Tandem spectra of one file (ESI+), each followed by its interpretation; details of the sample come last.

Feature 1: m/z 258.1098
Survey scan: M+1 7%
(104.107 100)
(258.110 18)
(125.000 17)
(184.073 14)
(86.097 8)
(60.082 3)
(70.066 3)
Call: Glycero-3-phosphocholine, C8H20NO6P, [M+H]+, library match (level 2). SMILES C[N+](C)(C)CCOP(=O)([O-])OCC(O)CO. Compound class: Lipids and lipid-like molecules > Glycerophospholipids. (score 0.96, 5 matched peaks). Retention 6.9 min. Energy setting: 35.
Annotated peaks: m/z 60.082 C3H10N+ | m/z 86.097 C5H12N+ | m/z 104.107 C5H14NO+ | m/z 125.000 C2H6O4P+ | m/z 184.073 C5H15NO4P+ loss of C3H6O2 | m/z 258.110 C8H21NO6P+ precursor

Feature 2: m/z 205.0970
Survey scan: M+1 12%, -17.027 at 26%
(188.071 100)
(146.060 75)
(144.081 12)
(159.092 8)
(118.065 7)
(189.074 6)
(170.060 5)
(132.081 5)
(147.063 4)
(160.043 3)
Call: Level 2: Tryptophan | C11H12N2O2 | [M+H]+ | NC(Cc1c[nH]c2ccccc12)C(=O)O The isomer O=C(O)CNCc1c[nH]c2ccccc12 fits about as well. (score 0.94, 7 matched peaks). Retention 6.9 min. Energy setting: 35.
Annotated peaks: m/z 118.065 C8H8N+ loss of C3H5NO2 | m/z 132.081 C9H10N+ loss of C2H3NO2 | m/z 144.081 C10H10N+ loss of CH3NO2 | m/z 146.060 C9H8NO+ loss of C2H5NO | m/z 159.092 C10H11N2+ loss of CH2O2 | m/z 170.060 C11H8NO+ loss of H2O + NH3 | m/z 188.071 C11H10NO2+ loss of NH3

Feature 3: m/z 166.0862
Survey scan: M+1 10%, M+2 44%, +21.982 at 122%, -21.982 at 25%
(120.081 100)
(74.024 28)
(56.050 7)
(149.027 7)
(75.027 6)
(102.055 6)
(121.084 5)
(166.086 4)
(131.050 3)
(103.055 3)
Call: The ion is C9H12NO2+. Class: Carboxylic acids and derivatives. Retention 6.9 min. Energy setting: 35.
Annotated peaks: m/z 56.050 C3H6N+ | m/z 74.024 C2H4NO2+ loss of C7H8 | m/z 102.055 C4H8NO2+ loss of C5H4 | m/z 120.081 C8H10N+ loss of CH2O2 | m/z 166.086 C9H12NO2+ precursor

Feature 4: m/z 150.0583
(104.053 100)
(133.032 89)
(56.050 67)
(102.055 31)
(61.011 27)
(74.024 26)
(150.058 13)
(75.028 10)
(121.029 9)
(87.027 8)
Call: Level 2: Methionine | C5H11NO2S | [M+H]+ | CSCCC(N)C(=O)O. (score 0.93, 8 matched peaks). Retention 7.0 min. Energy setting: 35.
Annotated peaks: m/z 56.050 C3H6N+ loss of C2H6O2S | m/z 61.011 C2H5S+ loss of C3H7NO2 | m/z 74.024 C2H4NO2+ loss of C3H8S | m/z 87.027 C4H7S+ loss of CH5NO2 | m/z 102.055 C4H8NO2+ loss of CH4S | m/z 104.053 C4H10NS+ loss of CH2O2 | m/z 133.032 C5H9O2S+ loss of NH3 | m/z 150.058 C5H12NO2S+ precursor

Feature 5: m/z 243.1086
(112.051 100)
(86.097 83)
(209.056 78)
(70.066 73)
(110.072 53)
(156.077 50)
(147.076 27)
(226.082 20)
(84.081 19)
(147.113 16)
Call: The ion is C9H15N4O4+. Retention 7.0 min. Energy setting: 35.
Annotated peaks: m/z 70.066 C4H8N+ | m/z 84.081 C5H10N+ | m/z 86.097 C5H12N+ | m/z 110.072 C5H8N3+ | m/z 112.051 C4H6N3O+ | m/z 147.076 C5H11N2O3+ loss of C4H4N2O | m/z 147.113 C6H15N2O2+ loss of C3N2O2 | m/z 156.077 C6H10N3O2+ loss of C3H5NO2 | m/z 226.082 C9H12N3O4+ loss of NH3

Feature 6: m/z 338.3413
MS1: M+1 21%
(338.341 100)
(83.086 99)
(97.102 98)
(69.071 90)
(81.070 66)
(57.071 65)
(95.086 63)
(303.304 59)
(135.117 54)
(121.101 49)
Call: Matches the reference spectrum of FA 22:1 amide: C22H43NO, ion [M+H]+. Retention 7.0 min. Energy setting: 35.
Annotated peaks: m/z 57.071 C4H9+ | m/z 69.071 C5H9+ | m/z 81.070 C6H9+ | m/z 83.086 C6H11+ | m/z 95.086 C7H11+ | m/z 97.102 C7H13+ | m/z 121.101 C9H13+ | m/z 135.117 C10H15+ | m/z 303.304 C22H39+ loss of H2O + NH3 | m/z 338.341 C22H44NO+ precursor

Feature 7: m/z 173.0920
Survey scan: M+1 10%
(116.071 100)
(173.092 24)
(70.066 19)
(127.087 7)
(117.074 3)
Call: Glycyl-L-proline, NCC(=O)N1CCCC1C(=O)O or a close isomer (C7H12N2O3, [M+H]+). Class: Carboxylic acids and derivatives. Retention 7.0 min. Energy setting: 35.
Annotated peaks: m/z 70.066 C4H8N+ | m/z 116.071 C5H10NO2+ loss of C2H3NO | m/z 127.087 C6H11N2O+ loss of CH2O2 | m/z 173.092 C7H13N2O3+ precursor
Possible structures for C7H12N2O3 [M+H]+ (probability): Glycyl-L-proline, NCC(=O)N1CCCC1C(=O)O: 0.90 | other: 0.10

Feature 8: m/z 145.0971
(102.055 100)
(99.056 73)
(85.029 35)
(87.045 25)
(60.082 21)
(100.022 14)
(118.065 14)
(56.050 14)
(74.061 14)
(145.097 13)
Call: The ion is C6H13N2O2+. Retention 7.0 min. Energy setting: 35.
Annotated peaks: m/z 56.050 C3H6N+ loss of C3H7NO2 | m/z 60.082 C3H10N+ loss of C3H3NO2 | m/z 74.061 C3H8NO+ loss of C3H5NO | m/z 85.029 C4H5O2+ loss of C2H8N2 | m/z 87.045 C4H7O2+ loss of C2H6N2 | m/z 99.056 C4H7N2O+ loss of C2H6O | m/z 102.055 C4H8NO2+ loss of C2H5N | m/z 145.097 C6H13N2O2+ precursor

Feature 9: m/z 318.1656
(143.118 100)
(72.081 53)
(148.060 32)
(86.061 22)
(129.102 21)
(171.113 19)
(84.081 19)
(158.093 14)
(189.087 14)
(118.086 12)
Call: C13H24N3O6+; most likely C13H23N3O6 as [M+H]+. No structure assigned. Class: Polypeptides. Retention 7.0 min. Energy setting: 35.
Annotated peaks: m/z 72.081 C4H10N+ | m/z 84.081 C5H10N+ | m/z 86.061 C4H8NO+ | m/z 118.086 C5H12NO2+ | m/z 129.102 C6H13N2O+ | m/z 143.118 C7H15N2O+ | m/z 148.060 C5H10NO4+ | m/z 158.093 C6H12N3O2+ | m/z 171.113 C8H15N2O2+ | m/z 189.087 C7H13N2O4+
Possible structures for C13H23N3O6 [M+H]+ (probability): Ala-Val-Glu, CC(N)C(=O)NC(C(=O)NC(CCC(=O)O)C(=O)O)C(C)C: 0.11 | other: 0.89

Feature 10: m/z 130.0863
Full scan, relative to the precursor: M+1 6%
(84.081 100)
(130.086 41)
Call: The ion is C6H12NO2+. Class: Carboxylic acids and derivatives. May be an in-source fragment. Retention 7.0 min. Energy setting: 35.
Annotated peaks: m/z 84.081 C5H10N+ loss of CH2O2 | m/z 130.086 C6H12NO2+ precursor

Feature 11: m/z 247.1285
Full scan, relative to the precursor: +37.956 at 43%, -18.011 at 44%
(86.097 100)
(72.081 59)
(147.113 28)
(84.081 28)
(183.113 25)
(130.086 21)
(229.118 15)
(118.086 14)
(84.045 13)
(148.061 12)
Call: The ion is C10H19N2O5+. Class: Carboxylic acids and derivatives. Retention 7.0 min. Energy setting: 35.
Annotated peaks: m/z 72.081 C4H10N+ | m/z 84.045 C4H6NO+ | m/z 84.081 C5H10N+ | m/z 86.097 C5H12N+ | m/z 118.086 C5H12NO2+ | m/z 130.086 C6H12NO2+ | m/z 147.113 C6H15N2O2+ | m/z 148.061 C5H10NO4+ loss of C5H9NO | m/z 183.113 C9H15N2O2+ loss of CH2O2 + H2O | m/z 229.118 C10H17N2O4+ loss of H2O

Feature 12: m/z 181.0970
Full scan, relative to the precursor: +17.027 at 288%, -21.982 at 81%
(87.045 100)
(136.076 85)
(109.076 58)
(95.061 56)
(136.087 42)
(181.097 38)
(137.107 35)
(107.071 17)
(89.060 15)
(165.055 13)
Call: The ion is C9H13N2O2+. Retention 7.0 min. Energy setting: 35.
Annotated peaks: m/z 87.045 C4H7O2+ loss of C5H6N2 | m/z 95.061 C5H7N2+ loss of C4H6O2 | m/z 109.076 C6H9N2+ loss of C3H4O2 | m/z 136.076 C8H10NO+ loss of CH3NO | m/z 137.107 C8H13N2+ loss of CO2 | m/z 181.097 C9H13N2O2+ precursor

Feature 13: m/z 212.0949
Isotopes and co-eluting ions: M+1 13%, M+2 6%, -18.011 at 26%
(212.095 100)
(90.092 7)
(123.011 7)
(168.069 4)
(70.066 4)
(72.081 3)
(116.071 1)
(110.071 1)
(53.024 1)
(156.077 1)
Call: The ion is C7H18NO4S+. Class: Organic sulfonic acids and derivatives. Retention 7.0 min. Energy setting: 35.
Annotated peaks: m/z 70.066 C4H8N+ | m/z 72.081 C4H10N+ | m/z 90.092 C4H12NO+ | m/z 116.071 C5H10NO2+ loss of C2H8O2S | m/z 123.011 C3H7O3S+ loss of C4H11NO | m/z 168.069 C5H14NO3S+ loss of C2H4O | m/z 212.095 C7H18NO4S+ precursor

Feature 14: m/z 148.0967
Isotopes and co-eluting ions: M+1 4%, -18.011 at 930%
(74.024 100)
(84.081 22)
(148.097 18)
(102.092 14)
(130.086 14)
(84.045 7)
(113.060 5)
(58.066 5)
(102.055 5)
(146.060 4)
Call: Putatively Hydroxyisoleucine (C6H13NO3, [M+H]+): CC(O)C(C)C(N)C(=O)O. (Carboxylic acids and derivatives). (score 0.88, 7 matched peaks). Retention 7.0 min. Energy setting: 35.
Annotated peaks: m/z 58.066 C3H8N+ loss of C3H6O3 | m/z 74.024 C2H4NO2+ loss of C4H10O | m/z 84.081 C5H10N+ loss of CH2O2 + H2O | m/z 102.092 C5H12NO+ loss of CH2O2 | m/z 113.060 C6H9O2+ loss of H2O + NH3 | m/z 130.086 C6H12NO2+ loss of H2O | m/z 148.097 C6H14NO3+ precursor

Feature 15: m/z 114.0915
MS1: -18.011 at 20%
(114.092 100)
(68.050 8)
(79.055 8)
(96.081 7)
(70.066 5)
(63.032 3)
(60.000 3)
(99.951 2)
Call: The ion is C6H12NO+. Retention 7.0 min. Energy setting: 35.
Annotated peaks: m/z 68.050 C4H6N+ loss of C2H6O | m/z 70.066 C4H8N+ loss of C2H4O | m/z 79.055 C6H7+ loss of H2O + NH3 | m/z 96.081 C6H10N+ loss of H2O | m/z 114.092 C6H12NO+ precursor

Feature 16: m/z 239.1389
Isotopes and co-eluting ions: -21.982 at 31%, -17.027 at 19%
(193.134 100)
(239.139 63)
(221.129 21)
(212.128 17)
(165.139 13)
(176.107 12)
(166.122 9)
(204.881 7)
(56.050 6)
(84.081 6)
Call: The ion is C12H19N2O3+. Retention 7.0 min. Energy setting: 35.
Annotated peaks: m/z 56.050 C3H6N+ | m/z 84.081 C5H10N+ | m/z 165.139 C10H17N2+ loss of C2H2O3 | m/z 166.122 C10H16NO+ loss of C2H3NO2 | m/z 176.107 C11H14NO+ loss of CH5NO2 | m/z 193.134 C11H17N2O+ loss of CH2O2 | m/z 212.128 C11H18NO3+ loss of HCN | m/z 221.129 C12H17N2O2+ loss of H2O | m/z 239.139 C12H19N2O3+ precursor

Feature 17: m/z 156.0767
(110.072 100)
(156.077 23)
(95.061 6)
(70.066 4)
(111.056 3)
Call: The ion is C6H10N3O2+. Class: Carboxylic acids and derivatives. Retention 7.0 min. Energy setting: 35.
Annotated peaks: m/z 70.066 C4H8N+ loss of C2H2N2O2 | m/z 95.061 C5H7N2+ loss of CH3NO2 | m/z 110.072 C5H8N3+ loss of CH2O2 | m/z 156.077 C6H10N3O2+ precursor

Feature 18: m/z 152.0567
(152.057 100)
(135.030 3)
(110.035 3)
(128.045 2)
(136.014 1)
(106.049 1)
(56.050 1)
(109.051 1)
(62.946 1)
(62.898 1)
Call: The ion is C5H6N5O+. Class: Imidazopyrimidines. Retention 7.0 min. Energy setting: 35.
Annotated peaks: m/z 56.050 C3H6N+ loss of C2N4O | m/z 109.051 C4H5N4+ loss of HNCO | m/z 110.035 C4H4N3O+ loss of CH2N2 | m/z 135.030 C5H3N4O+ loss of NH3 | m/z 152.057 C5H6N5O+ precursor

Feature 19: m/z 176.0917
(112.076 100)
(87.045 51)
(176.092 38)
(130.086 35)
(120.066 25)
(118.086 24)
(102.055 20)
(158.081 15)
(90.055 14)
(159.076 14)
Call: C7H14NO4+; most likely C7H13NO4 as [M+H]+. No structure assigned. Class: Carboxylic acids and derivatives. Retention 7.0 min. Energy setting: 35.
Annotated peaks: m/z 87.045 C4H7O2+ loss of C3H7NO2 | m/z 90.055 C3H8NO2+ loss of C4H6O2 | m/z 102.055 C4H8NO2+ loss of C3H6O2 | m/z 112.076 C6H10NO+ loss of CH2O2 + H2O | m/z 118.086 C5H12NO2+ loss of C2H2O2 | m/z 120.066 C4H10NO3+ loss of C3H4O | m/z 130.086 C6H12NO2+ loss of CH2O2 | m/z 158.081 C7H12NO3+ loss of H2O | m/z 176.092 C7H14NO4+ precursor

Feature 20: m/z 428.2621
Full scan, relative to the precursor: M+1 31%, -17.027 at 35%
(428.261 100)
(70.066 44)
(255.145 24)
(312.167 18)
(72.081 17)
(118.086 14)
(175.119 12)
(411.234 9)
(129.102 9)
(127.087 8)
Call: C18H34N7O5+; most likely C18H33N7O5 as [M+H]+. No structure assigned. Class: Polypeptides. Retention 7.1 min. Energy setting: 35.
Annotated peaks: m/z 70.066 C4H8N+ | m/z 72.081 C4H10N+ | m/z 118.086 C5H12NO2+ | m/z 127.087 C6H11N2O+ | m/z 129.102 C6H13N2O+ | m/z 175.119 C6H15N4O2+ | m/z 255.145 C11H19N4O3+ | m/z 312.167 C13H22N5O4+ | m/z 411.234 C18H31N6O5+ loss of NH3 | m/z 428.261 C18H34N7O5+ precursor

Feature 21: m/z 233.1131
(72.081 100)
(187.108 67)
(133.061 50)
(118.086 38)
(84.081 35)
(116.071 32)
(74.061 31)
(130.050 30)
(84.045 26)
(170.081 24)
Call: C9H17N2O5+; most likely C9H16N2O5 as [M+H]+. No structure assigned. Class: Carboxylic acids and derivatives. Retention 7.1 min. Energy setting: 35.
Annotated peaks: m/z 72.081 C4H10N+ | m/z 74.061 C3H8NO+ | m/z 84.045 C4H6NO+ | m/z 84.081 C5H10N+ | m/z 116.071 C5H10NO2+ | m/z 118.086 C5H12NO2+ | m/z 130.050 C5H8NO3+ | m/z 133.061 C4H9N2O3+ | m/z 170.081 C8H12NO3+ loss of CH5NO2 | m/z 187.108 C8H15N2O3+ loss of CH2O2

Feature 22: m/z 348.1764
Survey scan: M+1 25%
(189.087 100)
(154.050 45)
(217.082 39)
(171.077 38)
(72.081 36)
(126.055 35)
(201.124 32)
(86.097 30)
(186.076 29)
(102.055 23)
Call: C14H26N3O7+; most likely C14H25N3O7 as [M+H]+. No structure assigned. Retention 7.1 min. Energy setting: 35.
Annotated peaks: m/z 72.081 C4H10N+ | m/z 86.097 C5H12N+ | m/z 102.055 C4H8NO2+ | m/z 126.055 C6H8NO2+ | m/z 154.050 C7H8NO3+ | m/z 171.077 C7H11N2O3+ | m/z 186.076 C8H12NO4+ | m/z 189.087 C7H13N2O4+ | m/z 201.124 C9H17N2O3+ | m/z 217.082 C8H13N2O5+

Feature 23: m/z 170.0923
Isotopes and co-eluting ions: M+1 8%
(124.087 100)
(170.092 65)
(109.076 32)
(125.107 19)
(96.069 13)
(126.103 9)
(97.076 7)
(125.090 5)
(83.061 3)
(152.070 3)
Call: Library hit: 1-Methyl-L-histidine; C7H11N3O2; [M+H]+; C(=O)(O)C(N)Cc1cn(C)cn1. Alternative with the same formula: 3-methylhistidine (Cn1cncc1CC(N)C(=O)O). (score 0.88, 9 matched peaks). Retention 7.1 min. Energy setting: 35.
Annotated peaks: m/z 83.061 C4H7N2+ loss of C3H5NO2 | m/z 97.076 C5H9N2+ loss of C2H3NO2 | m/z 109.076 C6H9N2+ loss of CH3NO2 | m/z 124.087 C6H10N3+ loss of CH2O2 | m/z 170.092 C7H12N3O2+ precursor

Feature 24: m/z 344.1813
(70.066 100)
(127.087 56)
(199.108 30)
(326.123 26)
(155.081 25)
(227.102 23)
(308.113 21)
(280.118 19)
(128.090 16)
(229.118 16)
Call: C15H26N3O6+; most likely C15H25N3O6 as [M+H]+. No structure assigned. Retention 7.1 min. Energy setting: 35.
Annotated peaks: m/z 70.066 C4H8N+ | m/z 127.087 C6H11N2O+ | m/z 155.081 C7H11N2O2+ | m/z 199.108 C9H15N2O3+ | m/z 227.102 C10H15N2O4+ | m/z 229.118 C10H17N2O4+ | m/z 280.118 C14H18NO5+ loss of CH8N2O

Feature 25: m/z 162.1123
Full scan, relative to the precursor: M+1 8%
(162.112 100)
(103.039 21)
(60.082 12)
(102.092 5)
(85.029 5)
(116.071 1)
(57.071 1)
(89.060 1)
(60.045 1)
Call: The ion is C7H16NO3+. Retention 7.1 min. Energy setting: 35.
Annotated peaks: m/z 57.071 C4H9+ | m/z 60.045 C2H6NO+ | m/z 60.082 C3H10N+ | m/z 85.029 C4H5O2+ loss of C3H11NO | m/z 89.060 C4H9O2+ loss of C3H7NO | m/z 102.092 C5H12NO+ loss of C2H4O2 | m/z 103.039 C4H7O3+ loss of C3H9N | m/z 116.071 C5H10NO2+ loss of C2H6O | m/z 162.112 C7H16NO3+ precursor

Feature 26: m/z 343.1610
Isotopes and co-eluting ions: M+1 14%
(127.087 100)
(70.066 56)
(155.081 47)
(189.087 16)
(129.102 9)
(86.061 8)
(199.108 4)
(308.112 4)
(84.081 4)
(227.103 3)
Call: C14H23N4O6+; most likely C14H22N4O6 as [M+H]+. No structure assigned. Class: Carboxylic acids and derivatives. Retention 7.1 min. Energy setting: 35.
Annotated peaks: m/z 70.066 C4H8N+ | m/z 86.061 C4H8NO+ | m/z 127.087 C6H11N2O+ | m/z 129.102 C6H13N2O+ | m/z 155.081 C7H11N2O2+ | m/z 189.087 C7H13N2O4+ | m/z 199.108 C9H15N2O3+
Possible structures for C14H22N4O6 [M+H]+ (probability): NCC(=O)N1CCCC1C(=O)N1CC(O)CC1C(=O)NCC(=O)O (in silico): 0.20 | other: 0.80

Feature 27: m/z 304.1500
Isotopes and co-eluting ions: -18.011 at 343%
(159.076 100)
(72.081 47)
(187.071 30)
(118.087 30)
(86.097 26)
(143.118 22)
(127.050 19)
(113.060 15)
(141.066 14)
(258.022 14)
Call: C12H22N3O6+; most likely C12H21N3O6 as [M+H]+. No structure assigned. Retention 7.1 min. Energy setting: 35.
Annotated peaks: m/z 72.081 C4H10N+ | m/z 86.097 C5H12N+ | m/z 113.060 C6H9O2+ | m/z 118.087 C5H12NO2+ | m/z 127.050 C5H7N2O2+ | m/z 141.066 C6H9N2O2+ | m/z 143.118 C7H15N2O+ | m/z 159.076 C6H11N2O3+ | m/z 187.071 C7H11N2O4+

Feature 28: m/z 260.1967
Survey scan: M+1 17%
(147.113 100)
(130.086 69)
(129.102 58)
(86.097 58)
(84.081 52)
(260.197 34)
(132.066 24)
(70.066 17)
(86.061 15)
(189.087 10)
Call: The ion is C12H26N3O3+. Class: Carboxylic acids and derivatives. Retention 7.1 min. Energy setting: 35.
Annotated peaks: m/z 70.066 C4H8N+ | m/z 84.081 C5H10N+ | m/z 86.061 C4H8NO+ | m/z 86.097 C5H12N+ | m/z 129.102 C6H13N2O+ | m/z 130.086 C6H12NO2+ | m/z 132.066 C5H10NO3+ | m/z 147.113 C6H15N2O2+ | m/z 260.197 C12H26N3O3+ precursor

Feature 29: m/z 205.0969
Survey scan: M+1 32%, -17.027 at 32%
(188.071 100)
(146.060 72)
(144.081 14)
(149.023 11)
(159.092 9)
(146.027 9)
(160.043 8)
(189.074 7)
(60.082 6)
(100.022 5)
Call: C11H12N2O2, [M+H]+: Tryptophan or an isomer (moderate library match). NC(Cc1c[nH]c2ccccc12)C(=O)O Could also be O=C(O)CNCc1c[nH]c2ccccc12. (Indoles and derivatives). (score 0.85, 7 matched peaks). Retention 7.1 min. Energy setting: 35.
Annotated peaks: m/z 144.081 C10H10N+ loss of CH3NO2 | m/z 146.060 C9H8NO+ loss of C2H5NO | m/z 159.092 C10H11N2+ loss of CH2O2 | m/z 188.071 C11H10NO2+ loss of NH3

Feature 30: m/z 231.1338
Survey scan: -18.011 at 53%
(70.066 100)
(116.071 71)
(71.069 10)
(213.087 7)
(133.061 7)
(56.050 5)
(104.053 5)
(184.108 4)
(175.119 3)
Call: The ion is C10H19N2O4+. Retention 7.1 min. Energy setting: 35.
Annotated peaks: m/z 56.050 C3H6N+ | m/z 70.066 C4H8N+ | m/z 116.071 C5H10NO2+ | m/z 133.061 C4H9N2O3+ loss of C6H10O

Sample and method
Organism: Bacteroides fragilis
Mass spectrometer: Thermo Q-Exactive HF
Method: HILIC-HRMS
Treatment: 13C-labelled inulin tracer
Strain: ATCC 25285
Material: microbial cells
Time: 24 h
Title: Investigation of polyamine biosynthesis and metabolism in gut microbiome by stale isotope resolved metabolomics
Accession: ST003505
